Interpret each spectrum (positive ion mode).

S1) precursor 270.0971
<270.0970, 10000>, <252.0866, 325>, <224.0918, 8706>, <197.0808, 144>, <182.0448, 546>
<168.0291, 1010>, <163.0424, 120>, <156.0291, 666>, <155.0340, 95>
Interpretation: Likely formula C12H15NO6 ([M+H]+, ion C12H16NO6+). Likely class: Carboxylic acids and derivatives. RT = 300 s.
Chance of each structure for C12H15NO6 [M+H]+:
  CC(C)CC(NC(=O)c1ccc(C(=O)O)o1)C(=O)O (in silico) 0.09
  CC(C)CC(C(=O)O)N1C(=O)C=C(C(=O)O)CC1=O 0.07
  CC(C)CC(NC(=O)c1cc(=O)c(O)co1)C(=O)O (in silico) 0.07
  other 0.77
Peak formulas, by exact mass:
  m/z 270.0970 precursor
  m/z 224.0918 C11H14NO4+ loss of CH2O2
  m/z 182.0448 C8H8NO4+ loss of C4H8O2
  m/z 168.0291 C7H6NO4+ loss of C5H10O2
  m/z 156.0291 C6H6NO4+ loss of C6H10O2

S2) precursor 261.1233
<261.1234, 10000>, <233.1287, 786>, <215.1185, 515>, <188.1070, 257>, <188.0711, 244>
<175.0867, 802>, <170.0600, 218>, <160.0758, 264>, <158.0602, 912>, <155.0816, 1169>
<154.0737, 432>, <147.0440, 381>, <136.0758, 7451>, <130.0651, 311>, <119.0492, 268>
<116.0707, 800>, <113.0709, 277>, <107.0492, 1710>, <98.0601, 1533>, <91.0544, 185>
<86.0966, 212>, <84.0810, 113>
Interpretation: Formula C14H16N2O3, ion [M+H]+. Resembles cyclo(tyrosyl-prolyl) (O=C1C(Cc2ccc(O)cc2)N=C(O)C2CCCN12) but not peak for peak; possibly an isomer. Class: Carboxylic acids and derivatives. RT = 305 s.
Peak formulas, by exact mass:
  m/z 261.1234 precursor
  m/z 233.1287 C13H17N2O2+ loss of CO
  m/z 188.1070 C12H14NO+ loss of C2H3NO2
  m/z 155.0816 C7H11N2O2+ loss of C7H6O
  m/z 147.0440 C9H7O2+ loss of C5H10N2O
  m/z 136.0758 C8H10NO+ loss of C6H7NO2
  m/z 119.0492 C8H7O+ loss of C6H10N2O2
  m/z 113.0709 C5H9N2O+ loss of C9H8O2
  m/z 107.0492 C7H7O+ loss of C7H10N2O2
  m/z 98.0601 C5H8NO+ loss of C9H9NO2

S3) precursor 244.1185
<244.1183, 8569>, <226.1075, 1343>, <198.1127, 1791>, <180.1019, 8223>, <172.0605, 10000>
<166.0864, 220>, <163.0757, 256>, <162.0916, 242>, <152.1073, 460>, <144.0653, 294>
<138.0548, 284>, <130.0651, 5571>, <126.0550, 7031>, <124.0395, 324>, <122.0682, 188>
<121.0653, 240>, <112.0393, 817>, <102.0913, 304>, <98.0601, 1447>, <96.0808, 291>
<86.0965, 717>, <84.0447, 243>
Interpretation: Ion formula probably C11H18NO5+. RT = 309 s.
Peak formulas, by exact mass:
  m/z 244.1183 precursor
  m/z 226.1075 C11H16NO4+ loss of H2O
  m/z 198.1127 C10H16NO3+ loss of CH2O2
  m/z 180.1019 C10H14NO2+ loss of CH2O2 + H2O
  m/z 172.0605 C7H10NO4+ loss of C4H8O
  m/z 152.1073 C9H14NO+ loss of C2H4O4
  m/z 130.0651 C9H8N+ loss of C2H10O5
  m/z 126.0550 C6H8NO2+ loss of C5H10O3
  m/z 112.0393 C5H6NO2+ loss of C6H12O3
  m/z 98.0601 C5H8NO+ loss of C6H10O4
  m/z 86.0965 C5H12N+ loss of C6H6O5

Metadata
Organism or sample type: Serratia plymuthica
MS platform: Q-Exactive
Study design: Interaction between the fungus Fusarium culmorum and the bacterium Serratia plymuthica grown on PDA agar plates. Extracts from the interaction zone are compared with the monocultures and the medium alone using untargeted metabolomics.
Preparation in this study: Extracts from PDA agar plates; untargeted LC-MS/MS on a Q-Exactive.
Treatment: monoculture
Medium: PDA agar
Project: Fusarium - Serratia Interaction
MassIVE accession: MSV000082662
